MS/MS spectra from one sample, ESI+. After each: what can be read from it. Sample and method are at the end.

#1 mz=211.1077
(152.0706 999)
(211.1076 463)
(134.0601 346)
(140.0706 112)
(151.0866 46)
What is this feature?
Ion C10H15N2O3+, likely [M+H]+ of C10H14N2O3; structure open. RT 2.6 min.
Assigned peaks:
134.0601 C8H8NO+ (loss of C2H7NO2)
140.0706 C7H10NO2+ (loss of C3H5NO)
151.0866 C8H11N2O+ (loss of C2H4O2)
152.0706 C8H10NO2+ (loss of C2H5NO)
211.1076 C10H15N2O3+ (precursor)
Possible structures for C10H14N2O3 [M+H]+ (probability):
0.57 CC(=O)NCc1c(CO)cnc(C)c1O
0.04 CC(=O)NCc1c(C)cc(C)n(O)c1=O
0.04 CC(=O)OCc1cnc(C)c(O)c1CN
0.35 other

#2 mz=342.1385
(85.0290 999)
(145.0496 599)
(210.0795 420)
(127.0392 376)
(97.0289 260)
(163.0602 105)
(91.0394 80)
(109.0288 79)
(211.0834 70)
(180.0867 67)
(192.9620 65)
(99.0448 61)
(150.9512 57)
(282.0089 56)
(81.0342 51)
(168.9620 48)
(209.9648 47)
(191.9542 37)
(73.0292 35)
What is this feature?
Ion C12H24NO10+, likely [M+NH4]+ of C12H20O10; structure open. RT 1.6 min.
Assigned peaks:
81.0342 C5H5O+
85.0290 C4H5O2+
91.0394 C3H7O3+
97.0289 C5H5O2+
99.0448 C5H7O2+
109.0288 C6H5O2+
127.0392 C6H7O3+
145.0496 C6H9O4+
163.0602 C6H11O5+
168.9620 C2HO9+
180.0867 C6H14NO5+
Possible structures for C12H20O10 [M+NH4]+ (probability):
0.05 OCC1OC(OC2(CO)OC3COC2C3O)C(O)C(O)C1O
0.05 OCC1OC(OC2C3COC(O3)C(O)C2O)C(O)C(O)C1O
0.04 OCC1OC2OC3C(OC(CO)C(O)C3O)OC2C(O)C1O
0.86 other

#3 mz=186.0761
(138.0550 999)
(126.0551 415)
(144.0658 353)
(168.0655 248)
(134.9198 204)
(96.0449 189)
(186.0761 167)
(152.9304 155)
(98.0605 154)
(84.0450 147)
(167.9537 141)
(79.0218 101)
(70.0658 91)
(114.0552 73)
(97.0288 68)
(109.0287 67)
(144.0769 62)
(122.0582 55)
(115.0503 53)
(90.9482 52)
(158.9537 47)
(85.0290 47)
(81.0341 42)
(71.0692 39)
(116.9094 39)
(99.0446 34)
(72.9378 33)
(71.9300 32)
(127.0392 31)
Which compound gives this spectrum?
The ion is C8H12NO4+. Likely class: Organooxygen compounds. RT 2.2 min.
Assigned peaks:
70.0658 C4H8N+
81.0341 C5H5O+
84.0450 C4H6NO+
85.0290 C4H5O2+
96.0449 C5H6NO+ (loss of C3H6O3)
97.0288 C5H5O2+ (loss of C3H7NO2)
98.0605 C5H8NO+ (loss of C3H4O3)
109.0287 C6H5O2+ (loss of C2H7NO2)
114.0552 C5H8NO2+ (loss of C3H4O2)
126.0551 C6H8NO2+ (loss of C2H4O2)
138.0550 C7H8NO2+ (loss of CH4O2)
144.0658 C6H10NO3+ (loss of C2H2O)
168.0655 C8H10NO3+ (loss of H2O)
186.0761 C8H12NO4+ (precursor)

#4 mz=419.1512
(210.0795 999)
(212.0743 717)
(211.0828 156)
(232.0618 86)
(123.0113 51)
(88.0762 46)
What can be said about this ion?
The ion is C14H31N2O8S2+. Likely class: Oxazinanes. RT 1.5 min.
Assigned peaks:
88.0762 C4H10NO+
123.0113 C3H7O3S+
210.0795 C7H16NO4S+
212.0743 C10H14NO2S+

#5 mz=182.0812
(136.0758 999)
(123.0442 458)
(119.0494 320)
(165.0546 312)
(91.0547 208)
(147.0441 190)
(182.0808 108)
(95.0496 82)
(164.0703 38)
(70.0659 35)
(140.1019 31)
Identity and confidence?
Tyrosine, C9H11NO3, [M+H]+, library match (level 2). SMILES NC(Cc1ccc(O)cc1)C(=O)O. Compound class: Carboxylic acids and derivatives. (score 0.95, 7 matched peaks). RT 1.5 min.
Assigned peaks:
91.0547 C7H7+ (loss of C2H5NO3)
95.0496 C6H7O+ (loss of C3H5NO2)
119.0494 C8H7O+ (loss of CH5NO2)
123.0442 C7H7O2+ (loss of C2H5NO)
136.0758 C8H10NO+ (loss of CH2O2)
147.0441 C9H7O2+ (loss of H2O + NH3)
165.0546 C9H9O3+ (loss of NH3)
182.0808 C9H12NO3+ (precursor)

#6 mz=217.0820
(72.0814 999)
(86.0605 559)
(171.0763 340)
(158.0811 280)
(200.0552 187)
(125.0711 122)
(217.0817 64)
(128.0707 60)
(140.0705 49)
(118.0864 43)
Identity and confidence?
Ion C8H13N2O5+, likely [M+H]+ of C8H12N2O5; structure open. Likely class: Carboxylic acids and derivatives. RT 2.4 min.
Assigned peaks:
72.0814 C4H10N+
86.0605 C4H8NO+
118.0864 C5H12NO2+ (loss of C3HNO3)
125.0711 C6H9N2O+ (loss of C2H4O4)
128.0707 C6H10NO2+ (loss of C2H3NO3)
140.0705 C7H10NO2+ (loss of CH3NO3)
158.0811 C7H12NO3+ (loss of CHNO2)
171.0763 C7H11N2O3+ (loss of CH2O2)
200.0552 C8H10NO5+ (loss of NH3)
217.0817 C8H13N2O5+ (precursor)

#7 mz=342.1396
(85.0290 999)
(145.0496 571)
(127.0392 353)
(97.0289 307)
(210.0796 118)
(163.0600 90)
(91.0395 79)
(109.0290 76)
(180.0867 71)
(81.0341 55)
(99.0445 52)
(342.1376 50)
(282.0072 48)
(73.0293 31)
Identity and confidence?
Ion C12H24NO10+, likely [M+NH4]+ of C12H20O10; structure open. RT 1.7 min.
Assigned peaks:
81.0341 C5H5O+
85.0290 C4H5O2+
91.0395 C3H7O3+
97.0289 C5H5O2+
99.0445 C5H7O2+
109.0290 C6H5O2+
127.0392 C6H7O3+
145.0496 C6H9O4+
163.0600 C6H11O5+
180.0867 C6H14NO5+
342.1376 C12H24NO10+ (precursor)
Possible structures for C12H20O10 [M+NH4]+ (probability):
0.05 OCC1OC(OC2(CO)OC3COC2C3O)C(O)C(O)C1O
0.05 OCC1OC(OC2C3COC(O3)C(O)C2O)C(O)C(O)C1O
0.04 OCC1OC2OC3C(OC(CO)C(O)C3O)OC2C(O)C1O
0.86 other

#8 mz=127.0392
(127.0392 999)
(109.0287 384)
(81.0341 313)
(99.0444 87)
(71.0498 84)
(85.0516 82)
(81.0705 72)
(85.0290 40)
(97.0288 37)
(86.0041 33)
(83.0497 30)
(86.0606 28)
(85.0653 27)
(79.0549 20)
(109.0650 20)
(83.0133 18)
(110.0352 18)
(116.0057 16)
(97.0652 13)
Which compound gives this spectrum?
The ion is C6H7O3+. RT 2.6 min.
Assigned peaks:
71.0498 C4H7O+ (loss of C2O2)
81.0341 C5H5O+ (loss of CH2O2)
83.0133 C4H3O2+ (loss of C2H4O)
83.0497 C5H7O+ (loss of CO2)
85.0290 C4H5O2+ (loss of C2H2O)
97.0288 C5H5O2+ (loss of CH2O)
99.0444 C5H7O2+ (loss of CO)
109.0287 C6H5O2+ (loss of H2O)
127.0392 C6H7O3+ (precursor)

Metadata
Organism or sample type: Streptomyces sp. 11-1-2
MS platform: Q Exactive
Medium: modified maltose-yeast extract-malt extract agar
Genotype: wild type
Strain: 11-1-2
Time: 14 days
Material: agar culture ethyl acetate extract
Project: Metabolomics of plant pathogen Streptomyces sp. 11-1-2
